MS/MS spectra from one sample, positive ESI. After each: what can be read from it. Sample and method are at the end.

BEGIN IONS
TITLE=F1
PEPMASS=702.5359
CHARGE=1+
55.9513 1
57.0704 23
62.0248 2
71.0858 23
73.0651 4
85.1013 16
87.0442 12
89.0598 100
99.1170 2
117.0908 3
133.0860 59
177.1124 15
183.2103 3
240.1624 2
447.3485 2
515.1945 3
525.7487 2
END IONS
Likely formula C35H72O12 ([M+NH4]+, ion C35H76NO12+). Class: Organooxygen compounds. Retention 7.4 min.
Assigned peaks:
- 57.0704 C4H9+
- 71.0858 C5H11+
- 85.1013 C6H13+
- 87.0442 C4H7O2+
- 89.0598 C4H9O2+
- 133.0860 C6H13O3+
- 177.1124 C8H17O4+
Structure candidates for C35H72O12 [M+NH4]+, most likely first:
- CCCCCCCCCCCCCOCCOCCOCCOCCOCCOCCOCCOCCOCCOCCOCCO, p=0.30
- CC(C)CCCCCCCCCCOCCOCCOCCOCCOCCOCCOCCOCCOCCOCCOCCO, p=0.08
- not listed, p=0.62

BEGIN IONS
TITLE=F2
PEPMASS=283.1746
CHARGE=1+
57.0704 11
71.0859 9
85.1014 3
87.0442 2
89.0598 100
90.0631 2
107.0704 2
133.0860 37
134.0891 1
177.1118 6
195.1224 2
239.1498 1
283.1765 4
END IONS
Neutral formula C12H26O7 ([M+H]+); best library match Hexaethylene glycol, SMILES OCCOCCOCCOCCOCCOCCO. (Organic oxygen compounds / Organooxygen compounds). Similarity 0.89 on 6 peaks. Retention 7.3 min.
Assigned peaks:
- 87.0442 C4H7O2+ loss of C8H20O5
- 89.0598 C4H9O2+ (*CCOCCO)
- 133.0860 C6H13O3+ (*CCOCCOCCO)
- 177.1118 C8H17O4+ (*CCOCCOCCOCCO)
- 195.1224 C8H19O5+ (*OCCOCCOCCOCCO)
- 239.1498 C10H23O6+ loss of C2H4O
- 283.1765 C12H27O7+ (precursor)

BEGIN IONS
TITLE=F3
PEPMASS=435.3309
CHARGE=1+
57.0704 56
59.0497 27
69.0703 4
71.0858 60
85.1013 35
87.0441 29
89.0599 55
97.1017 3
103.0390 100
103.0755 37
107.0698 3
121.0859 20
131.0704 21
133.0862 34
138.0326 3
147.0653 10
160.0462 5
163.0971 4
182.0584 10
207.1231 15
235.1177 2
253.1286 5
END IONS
Likely formula C23H46O7 ([M+H]+, ion C23H47O7+). Retention 7.3 min.
Assigned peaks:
- 57.0704 C4H9+
- 59.0497 C3H7O+
- 69.0703 C5H9+
- 71.0858 C5H11+
- 85.1013 C6H13+
- 87.0441 C4H7O2+
- 89.0599 C4H9O2+
- 103.0390 C4H7O3+
- 103.0755 C5H11O2+
- 131.0704 C6H11O3+
- 133.0862 C6H13O3+
- 147.0653 C6H11O4+
- 163.0971 C7H15O4+
- 207.1231 C9H19O5+
- 253.1286 C10H21O7+ loss of C13H26
Structure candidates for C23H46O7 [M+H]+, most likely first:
- CCCCCCCCCCCCCOC(=O)COCCOCCOCCOCCO, p=0.26
- CCCCCCCCCCCCCOCCOCCOCCOCCOCC(=O)O, p=0.07
- not listed, p=0.67

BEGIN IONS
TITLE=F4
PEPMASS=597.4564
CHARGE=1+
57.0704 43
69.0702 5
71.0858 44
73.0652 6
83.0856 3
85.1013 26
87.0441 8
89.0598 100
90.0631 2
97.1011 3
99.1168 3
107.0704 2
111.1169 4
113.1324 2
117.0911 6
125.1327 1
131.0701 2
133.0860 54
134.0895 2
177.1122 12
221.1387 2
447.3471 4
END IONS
Likely formula C31H64O10 ([M+H]+, ion C31H65O10+). Class: Organooxygen compounds. Retention 7.0 min.
Assigned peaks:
- 57.0704 C4H9+
- 69.0702 C5H9+
- 71.0858 C5H11+
- 73.0652 C4H9O+
- 85.1013 C6H13+
- 87.0441 C4H7O2+
- 89.0598 C4H9O2+
- 117.0911 C6H13O2+
- 133.0860 C6H13O3+
- 177.1122 C8H17O4+
Structure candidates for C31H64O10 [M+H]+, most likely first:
- CCCCCCCCCCCCCOCCOCCOCCOCCOCCOCCOCCOCCOCCO, p=0.29
- CC(C)CCCCCCCCCCOCCOCCOCCOCCOCCOCCOCCOCCOCCO, p=0.06
- CCCCCCCCCCC(C)COCCOCCOCCOCCOCCOCCOCCOCCOCCO, p=0.03
- not listed, p=0.62

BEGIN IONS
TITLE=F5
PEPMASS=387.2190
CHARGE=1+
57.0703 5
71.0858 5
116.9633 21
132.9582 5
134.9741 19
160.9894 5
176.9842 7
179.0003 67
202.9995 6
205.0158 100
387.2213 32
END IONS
No confident match or formula. Retention 7.4 min.

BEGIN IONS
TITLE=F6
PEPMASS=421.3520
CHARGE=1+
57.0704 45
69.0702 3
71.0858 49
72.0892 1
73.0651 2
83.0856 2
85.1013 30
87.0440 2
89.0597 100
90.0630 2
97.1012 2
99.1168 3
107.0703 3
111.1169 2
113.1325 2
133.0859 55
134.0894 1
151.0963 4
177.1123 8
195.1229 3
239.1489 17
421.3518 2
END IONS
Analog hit: Laureth-5 | CCCCCCCCCCCCOCCOCCOCCOCCOCCO | [M+H]+ | delta +14.0157 | +CH2. Formula C23H48O6, [M+H]+. Reads as one more CH2 (methylated form or homolog). The scaffold is a hypothesis. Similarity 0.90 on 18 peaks. Retention 7.1 min.
Assigned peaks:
- 57.0704 C4H9+
- 69.0702 C5H9+
- 71.0858 C5H11+
- 73.0651 C4H9O+
- 83.0856 C6H11+
- 85.1013 C6H13+
- 87.0440 C4H7O2+
- 97.1012 C7H13+
- 99.1168 C7H15+
- 111.1169 C8H15+
- 113.1325 C8H17+
- 151.0963 C6H15O4+
- 195.1229 C8H19O5+
- 239.1489 C10H23O6+ loss of C13H26
- 421.3518 C23H49O6+ (precursor)

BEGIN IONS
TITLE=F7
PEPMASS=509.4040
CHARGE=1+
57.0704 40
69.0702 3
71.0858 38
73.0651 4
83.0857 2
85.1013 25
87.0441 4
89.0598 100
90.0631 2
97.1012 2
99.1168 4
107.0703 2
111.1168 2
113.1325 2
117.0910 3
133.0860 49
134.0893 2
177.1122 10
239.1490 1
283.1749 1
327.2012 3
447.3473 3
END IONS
Likely formula C27H56O8 ([M+H]+, ion C27H57O8+). Class: Organooxygen compounds. Retention 7.1 min.
Assigned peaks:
- 57.0704 C4H9+
- 71.0858 C5H11+
- 85.1013 C6H13+
Structure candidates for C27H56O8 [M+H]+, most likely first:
- CCCCCCCCCCCCCOCCOCCOCCOCCOCCOCCOCCO, p=0.30
- CC(C)CCCCCCCCCCOCCOCCOCCOCCOCCOCCOCCO, p=0.10
- not listed, p=0.60

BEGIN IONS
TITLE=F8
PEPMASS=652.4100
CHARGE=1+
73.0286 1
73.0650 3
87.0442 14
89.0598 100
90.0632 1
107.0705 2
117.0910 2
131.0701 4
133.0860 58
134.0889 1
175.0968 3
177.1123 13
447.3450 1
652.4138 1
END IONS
Level 3: C28H58O15 | [M+NH4]+ | HO-PEG14-OH or isomer | C(COCCOCCOCCOCCOCCOCCOCCOCCOCCOCCOCCOCCO)OCCO. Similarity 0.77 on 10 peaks. Retention 7.1 min.
Assigned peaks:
- 73.0650 C4H9O+
- 87.0442 C4H7O2+
- 89.0598 C4H9O2+
- 117.0910 C6H13O2+
- 131.0701 C6H11O3+
- 133.0860 C6H13O3+
- 175.0968 C8H15O4+
- 177.1123 C8H17O4+
- 652.4138 C28H62NO15+ (precursor)

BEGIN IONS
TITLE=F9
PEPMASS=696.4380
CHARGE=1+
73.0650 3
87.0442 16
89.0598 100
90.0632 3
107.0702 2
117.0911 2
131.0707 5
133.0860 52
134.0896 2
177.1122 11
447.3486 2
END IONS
HO-PEG15-OH, OCCOCCOCCOCCOCCOCCOCCOCCOCCOCCOCCOCCOCCOCCOCCO or a close isomer (C30H62O16, [M+NH4]+). Class: Organooxygen compounds. Retention 7.0 min.
Assigned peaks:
- 87.0442 C4H7O2+
- 89.0598 C4H9O2+
- 131.0707 C6H11O3+
- 133.0860 C6H13O3+
- 177.1122 C8H17O4+
Structure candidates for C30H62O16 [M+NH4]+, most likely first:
- HO-PEG15-OH, OCCOCCOCCOCCOCCOCCOCCOCCOCCOCCOCCOCCOCCOCCOCCO, p=0.45
- not listed, p=0.55

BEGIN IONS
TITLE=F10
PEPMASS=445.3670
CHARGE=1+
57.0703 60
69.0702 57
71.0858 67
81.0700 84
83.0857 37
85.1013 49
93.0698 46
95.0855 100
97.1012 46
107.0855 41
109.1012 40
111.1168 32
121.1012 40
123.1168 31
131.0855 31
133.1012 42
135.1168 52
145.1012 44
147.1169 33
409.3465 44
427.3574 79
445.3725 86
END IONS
Level 3: related to the [M+H-H2O]+ ion of cholestan-6-oxo-3,5-diol (LMST01010126), CC(C)CCCC(C)C1CCC2C3CC(=O)C4(O)CC(O)CCC4(C)C3CCC12C, with +C2H4O (+44.0262 Da). That gives C29H49O3+. The formula is firmer than the structure. Retention 7.1 min.
Assigned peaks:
- 57.0703 C4H9+
- 69.0702 C5H9+
- 71.0858 C5H11+
- 81.0700 C6H9+
- 83.0857 C6H11+
- 93.0698 C7H9+
- 95.0855 C7H11+
- 97.1012 C7H13+
- 107.0855 C8H11+
- 109.1012 C8H13+
- 111.1168 C8H15+
- 123.1168 C9H15+
- 131.0855 C10H11+
- 133.1012 C10H13+
- 135.1168 C10H15+
- 145.1012 C11H13+
- 147.1169 C11H15+
- 409.3465 C29H45O+ loss of 2 H2O
- 427.3574 C29H47O2+ loss of H2O
- 445.3725 C29H49O3+ (precursor)

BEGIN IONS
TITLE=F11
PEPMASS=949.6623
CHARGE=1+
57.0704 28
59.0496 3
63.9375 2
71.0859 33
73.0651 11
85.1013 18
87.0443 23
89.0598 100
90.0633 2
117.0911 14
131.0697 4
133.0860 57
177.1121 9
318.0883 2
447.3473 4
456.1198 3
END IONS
Ion formula C47H97O18+; adduct and structure open. Retention 7.1 min.
Assigned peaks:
- 57.0704 C4H9+
- 71.0859 C5H11+
- 73.0651 C4H9O+
- 85.1013 C6H13+
- 87.0443 C4H7O2+
- 89.0598 C4H9O2+
- 117.0911 C6H13O2+
- 133.0860 C6H13O3+
- 177.1121 C8H17O4+

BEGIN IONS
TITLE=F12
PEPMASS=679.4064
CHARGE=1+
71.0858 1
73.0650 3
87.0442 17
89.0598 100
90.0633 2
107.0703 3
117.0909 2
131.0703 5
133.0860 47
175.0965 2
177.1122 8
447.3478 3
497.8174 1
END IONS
Ion formula C30H63O16+; adduct and structure open. Class: Organooxygen compounds. Retention 7.0 min.
Assigned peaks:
- 87.0442 C4H7O2+
- 89.0598 C4H9O2+
- 131.0703 C6H11O3+
- 133.0860 C6H13O3+
- 177.1122 C8H17O4+

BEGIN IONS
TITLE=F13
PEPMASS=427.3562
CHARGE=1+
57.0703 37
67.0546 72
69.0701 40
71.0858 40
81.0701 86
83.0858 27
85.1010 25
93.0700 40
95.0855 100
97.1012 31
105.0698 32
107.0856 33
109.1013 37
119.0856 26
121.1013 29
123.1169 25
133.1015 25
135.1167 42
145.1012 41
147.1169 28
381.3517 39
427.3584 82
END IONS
Ion formula C29H47O2+; adduct and structure open. Retention 7.4 min.
Assigned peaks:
- 57.0703 C4H9+
- 67.0546 C5H7+
- 69.0701 C5H9+
- 71.0858 C5H11+
- 81.0701 C6H9+
- 83.0858 C6H11+
- 85.1010 C6H13+
- 93.0700 C7H9+
- 95.0855 C7H11+
- 97.1012 C7H13+
- 105.0698 C8H9+
- 107.0856 C8H11+
- 109.1013 C8H13+
- 119.0856 C9H11+
- 123.1169 C9H15+
- 133.1015 C10H13+
- 135.1167 C10H15+
- 145.1012 C11H13+
- 147.1169 C11H15+
- 381.3517 C28H45+ loss of CH2O2
- 427.3584 C29H47O2+ (precursor)

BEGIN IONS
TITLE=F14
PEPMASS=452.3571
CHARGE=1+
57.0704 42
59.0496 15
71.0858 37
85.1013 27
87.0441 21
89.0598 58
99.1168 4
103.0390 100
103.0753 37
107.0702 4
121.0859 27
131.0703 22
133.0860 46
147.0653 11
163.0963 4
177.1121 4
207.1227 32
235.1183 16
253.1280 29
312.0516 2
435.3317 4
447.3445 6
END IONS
Likely formula C23H46O7 ([M+NH4]+, ion C23H50NO7+). Class: Carboxylic acids and derivatives. Retention 7.3 min.
Assigned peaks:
- 57.0704 C4H9+
- 59.0496 C3H7O+
- 71.0858 C5H11+
- 85.1013 C6H13+
- 87.0441 C4H7O2+
- 89.0598 C4H9O2+
- 103.0390 C4H7O3+
- 103.0753 C5H11O2+
- 131.0703 C6H11O3+
- 133.0860 C6H13O3+
- 147.0653 C6H11O4+
- 207.1227 C9H19O5+
- 235.1183 C10H19O6+
- 253.1280 C10H21O7+ loss of C13H29N
Structure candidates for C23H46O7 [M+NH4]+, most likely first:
- CCCCCCCCCCCCCOCCOCCOCCOCCOCC(=O)O, p=0.30
- CCCCCCCCCCCCCOC(=O)COCCOCCOCCOCCO, p=0.18
- not listed, p=0.52

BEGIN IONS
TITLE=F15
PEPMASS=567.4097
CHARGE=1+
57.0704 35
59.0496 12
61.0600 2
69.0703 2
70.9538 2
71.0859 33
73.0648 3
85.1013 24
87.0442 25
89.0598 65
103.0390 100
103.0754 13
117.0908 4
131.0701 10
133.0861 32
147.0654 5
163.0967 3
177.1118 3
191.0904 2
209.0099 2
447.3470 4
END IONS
Likely formula C29H58O10 ([M+H]+, ion C29H59O10+). Class: Carboxylic acids and derivatives. Retention 7.3 min.
Assigned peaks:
- 57.0704 C4H9+
- 59.0496 C3H7O+
- 71.0859 C5H11+
- 85.1013 C6H13+
- 87.0442 C4H7O2+
- 89.0598 C4H9O2+
- 103.0390 C4H7O3+
- 103.0754 C5H11O2+
- 131.0701 C6H11O3+
- 133.0861 C6H13O3+
- 147.0654 C6H11O4+
- 447.3470 C28H47O4+ loss of CH12O6

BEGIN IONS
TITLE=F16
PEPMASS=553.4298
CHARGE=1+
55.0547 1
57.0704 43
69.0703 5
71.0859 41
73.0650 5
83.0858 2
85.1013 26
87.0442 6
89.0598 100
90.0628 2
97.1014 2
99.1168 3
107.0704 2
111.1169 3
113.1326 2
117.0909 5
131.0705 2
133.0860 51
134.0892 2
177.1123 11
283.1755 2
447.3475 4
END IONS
Likely formula C29H60O9 ([M+H]+, ion C29H61O9+). Class: Organooxygen compounds. Retention 7.0 min.
Assigned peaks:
- 57.0704 C4H9+
- 69.0703 C5H9+
- 71.0859 C5H11+
- 73.0650 C4H9O+
- 85.1013 C6H13+
- 87.0442 C4H7O2+
- 89.0598 C4H9O2+
- 117.0909 C6H13O2+
- 133.0860 C6H13O3+
- 177.1123 C8H17O4+
Structure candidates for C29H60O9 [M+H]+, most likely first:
- CCCCCCCCCCCCCOCCOCCOCCOCCOCCOCCOCCOCCO, p=0.27
- CCCCCCC(C)CCCCCOCCOCCOCCOCCOCCOCCOCCOCCO (in silico), p=0.03
- not listed, p=0.70

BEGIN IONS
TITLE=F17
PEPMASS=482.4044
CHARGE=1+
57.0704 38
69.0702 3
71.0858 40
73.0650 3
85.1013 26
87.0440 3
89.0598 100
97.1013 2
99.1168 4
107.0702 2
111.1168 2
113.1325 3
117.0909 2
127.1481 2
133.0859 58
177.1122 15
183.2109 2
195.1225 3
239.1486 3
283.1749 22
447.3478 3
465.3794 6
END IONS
Likely formula C25H52O7 ([M+NH4]+, ion C25H56NO7+). Class: Organooxygen compounds. Retention 7.2 min.
Assigned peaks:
- 57.0704 C4H9+
- 71.0858 C5H11+
- 85.1013 C6H13+
- 283.1749 C12H27O7+ loss of C13H29N
- 465.3794 C25H53O7+ loss of NH3
Structure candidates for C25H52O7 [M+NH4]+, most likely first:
- CCCCCCCCCCCCCOCCOCCOCCOCCOCCOCCO, p=0.30
- CC(C)CCCCCCCCCCOCCOCCOCCOCCOCCOCCO, p=0.11
- not listed, p=0.59

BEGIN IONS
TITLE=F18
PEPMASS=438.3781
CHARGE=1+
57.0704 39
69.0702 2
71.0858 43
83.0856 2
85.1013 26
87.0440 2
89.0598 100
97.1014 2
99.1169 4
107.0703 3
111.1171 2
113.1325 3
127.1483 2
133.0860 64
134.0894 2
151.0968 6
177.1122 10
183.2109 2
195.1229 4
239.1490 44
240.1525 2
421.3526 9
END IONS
Likely formula C23H48O6 ([M+NH4]+, ion C23H52NO6+). Class: Organooxygen compounds. Retention 7.2 min.
Assigned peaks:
- 57.0704 C4H9+
- 71.0858 C5H11+
- 85.1013 C6H13+
- 151.0968 C6H15O4+
- 195.1229 C8H19O5+
- 239.1490 C10H23O6+ loss of C13H29N
- 421.3526 C23H49O6+ loss of NH3
Structure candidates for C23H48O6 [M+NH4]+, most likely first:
- 2-[2-[2-[2-(2-tridecoxyethoxy)ethoxy]ethoxy]ethoxy]ethanol, CCCCCCCCCCCCCOCCOCCOCCOCCOCCO, p=0.30
- not listed, p=0.70

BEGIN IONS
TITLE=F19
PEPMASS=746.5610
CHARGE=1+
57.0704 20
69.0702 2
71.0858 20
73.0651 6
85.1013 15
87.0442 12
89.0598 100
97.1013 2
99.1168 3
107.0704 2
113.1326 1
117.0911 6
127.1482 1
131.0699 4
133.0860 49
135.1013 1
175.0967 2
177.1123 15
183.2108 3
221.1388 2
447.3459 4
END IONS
Likely formula C37H76O13 ([M+NH4]+, ion C37H80NO13+). Class: Organooxygen compounds. Retention 7.4 min.
Assigned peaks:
- 57.0704 C4H9+
- 71.0858 C5H11+
- 73.0651 C4H9O+
- 85.1013 C6H13+
- 87.0442 C4H7O2+
- 89.0598 C4H9O2+
- 117.0911 C6H13O2+
- 133.0860 C6H13O3+
- 177.1123 C8H17O4+
Structure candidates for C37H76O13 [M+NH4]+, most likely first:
- CCCCCCCCCCCCCOCCOCCOCCOCCOCCOCCOCCOCCOCCOCCOCCOCCO, p=0.30
- CC(C)CCCCCCCCCCOCCOCCOCCOCCOCCOCCOCCOCCOCCOCCOCCOCCO, p=0.06
- not listed, p=0.64

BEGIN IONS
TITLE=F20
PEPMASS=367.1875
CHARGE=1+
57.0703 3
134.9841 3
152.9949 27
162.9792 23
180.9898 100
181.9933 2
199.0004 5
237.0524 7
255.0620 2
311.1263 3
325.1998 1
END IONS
Likely formula C16H31O7P ([M+H]+, ion C16H32O7P+). Class: Organic phosphonic acids and derivatives. Retention 7.3 min.
Assigned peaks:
- 152.9949 C3H6O5P+
- 162.9792 C4H4O5P+
- 180.9898 C4H6O6P+ loss of C12H26O
- 199.0004 C4H8O7P+ loss of C12H24
- 237.0524 C8H14O6P+ loss of C8H18O
Structure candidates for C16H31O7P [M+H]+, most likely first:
- CCCCOC(=O)CC(C(=O)O)P(=O)(OCCCC)OCCCC (in silico), p=0.07
- CCCCOC(=O)CC(C(=O)OCCCC)P(=O)(OCC)OCC (in silico), p=0.05
- not listed, p=0.88

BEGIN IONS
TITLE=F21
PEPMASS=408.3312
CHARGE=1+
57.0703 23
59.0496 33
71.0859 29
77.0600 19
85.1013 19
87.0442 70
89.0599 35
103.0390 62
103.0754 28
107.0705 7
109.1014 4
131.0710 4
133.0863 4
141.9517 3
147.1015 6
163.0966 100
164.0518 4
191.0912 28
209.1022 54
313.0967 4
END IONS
Likely formula C21H42O6 ([M+NH4]+, ion C21H46NO6+). Class: Carboxylic acids and derivatives. Retention 7.4 min.
Assigned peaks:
- 57.0703 C4H9+
- 59.0496 C3H7O+
- 71.0859 C5H11+
- 77.0600 C3H9O2+
- 85.1013 C6H13+
- 87.0442 C4H7O2+
- 103.0390 C4H7O3+
- 103.0754 C5H11O2+
- 107.0705 C4H11O3+
- 109.1014 C8H13+
- 131.0710 C6H11O3+
- 147.1015 C7H15O3+
- 163.0966 C7H15O4+
- 191.0912 C8H15O5+
- 209.1022 C8H17O6+ loss of C13H29N
Structure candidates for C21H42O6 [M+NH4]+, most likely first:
- 2-[2-[2-(2-tridecoxyethoxy)ethoxy]ethoxy]acetic acid, CCCCCCCCCCCCCOCCOCCOCCOCC(=O)O, p=0.30
- not listed, p=0.70

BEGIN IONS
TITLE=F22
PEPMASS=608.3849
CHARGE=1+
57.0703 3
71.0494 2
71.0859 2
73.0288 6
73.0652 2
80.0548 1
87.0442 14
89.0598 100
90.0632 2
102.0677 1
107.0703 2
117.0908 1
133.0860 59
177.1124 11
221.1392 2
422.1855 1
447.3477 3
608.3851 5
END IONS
C26H54O14, [M+NH4]+: HO-PEG13-OH or an isomer (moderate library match). OCCOCCOCCOCCOCCOCCOCCOCCOCCOCCOCCOCCOCCO. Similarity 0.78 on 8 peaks. Retention 7.1 min.
Assigned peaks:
- 73.0652 C4H9O+
- 87.0442 C4H7O2+
- 89.0598 C4H9O2+
- 117.0908 C6H13O2+
- 133.0860 C6H13O3+
- 177.1124 C8H17O4+
- 221.1392 C10H21O5+
- 608.3851 C26H58NO14+ (precursor)

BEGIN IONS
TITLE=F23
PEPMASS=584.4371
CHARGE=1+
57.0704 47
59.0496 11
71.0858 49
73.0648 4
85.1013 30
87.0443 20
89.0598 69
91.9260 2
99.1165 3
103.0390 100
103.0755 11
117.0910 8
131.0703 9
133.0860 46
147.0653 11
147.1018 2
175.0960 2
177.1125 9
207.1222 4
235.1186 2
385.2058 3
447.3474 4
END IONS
Likely formula C29H58O10 ([M+NH4]+, ion C29H62NO10+). Class: Carboxylic acids and derivatives. Retention 7.1 min.
Assigned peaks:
- 57.0704 C4H9+
- 59.0496 C3H7O+
- 71.0858 C5H11+
- 85.1013 C6H13+
- 87.0443 C4H7O2+
- 89.0598 C4H9O2+
- 103.0390 C4H7O3+
- 103.0755 C5H11O2+
- 117.0910 C6H13O2+
- 131.0703 C6H11O3+
- 133.0860 C6H13O3+
- 147.0653 C6H11O4+
- 177.1125 C8H17O4+
Structure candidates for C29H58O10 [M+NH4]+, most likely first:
- CCCCCCCCCCCCCOCCOCCOCCOCCOCCOCCOCCOCC(=O)O, p=0.50
- not listed, p=0.50

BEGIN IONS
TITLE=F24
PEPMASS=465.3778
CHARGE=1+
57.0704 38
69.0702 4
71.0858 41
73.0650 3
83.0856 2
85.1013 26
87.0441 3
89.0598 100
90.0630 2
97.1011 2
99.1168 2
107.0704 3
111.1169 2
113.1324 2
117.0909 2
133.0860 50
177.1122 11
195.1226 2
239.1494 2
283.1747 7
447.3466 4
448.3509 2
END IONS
Likely formula C25H52O7 ([M+H]+, ion C25H53O7+). Class: Organooxygen compounds. Retention 7.1 min.
Assigned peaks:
- 57.0704 C4H9+
- 69.0702 C5H9+
- 71.0858 C5H11+
- 85.1013 C6H13+
- 283.1747 C12H27O7+ loss of C13H26
Structure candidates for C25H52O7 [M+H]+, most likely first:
- CCCCCCCCCCCCCOCCOCCOCCOCCOCCOCCO, p=0.30
- CC(C)CCCCCCCCCCOCCOCCOCCOCCOCCOCCO, p=0.12
- not listed, p=0.58

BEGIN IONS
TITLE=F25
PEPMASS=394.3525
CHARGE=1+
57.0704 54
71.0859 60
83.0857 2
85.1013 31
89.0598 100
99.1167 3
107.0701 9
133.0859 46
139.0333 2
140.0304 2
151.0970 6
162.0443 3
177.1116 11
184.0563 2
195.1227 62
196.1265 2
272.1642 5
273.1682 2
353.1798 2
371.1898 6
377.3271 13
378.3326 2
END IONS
Likely formula C21H44O5 ([M+NH4]+, ion C21H48NO5+). Class: Organooxygen compounds. Retention 7.2 min.
Assigned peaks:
- 57.0704 C4H9+
- 71.0859 C5H11+
- 85.1013 C6H13+
- 107.0701 C4H11O3+
- 151.0970 C6H15O4+
- 195.1227 C8H19O5+ loss of C13H29N
- 377.3271 C21H45O5+ loss of NH3
Structure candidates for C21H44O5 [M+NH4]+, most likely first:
- 2-[2-[2-(2-tridecoxyethoxy)ethoxy]ethoxy]ethanol, CCCCCCCCCCCCCOCCOCCOCCOCCO, p=0.30
- 2-[2-[2-[2-(11-methyldodecoxy)ethoxy]ethoxy]ethoxy]ethanol, CC(C)CCCCCCCCCCOCCOCCOCCOCCO, p=0.05
- not listed, p=0.65

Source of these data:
Acquired on: Q Exactive
Sample: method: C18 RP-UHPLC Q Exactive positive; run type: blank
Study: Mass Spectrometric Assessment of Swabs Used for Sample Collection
Tags: Swab, metabolomics, GNPS, feces
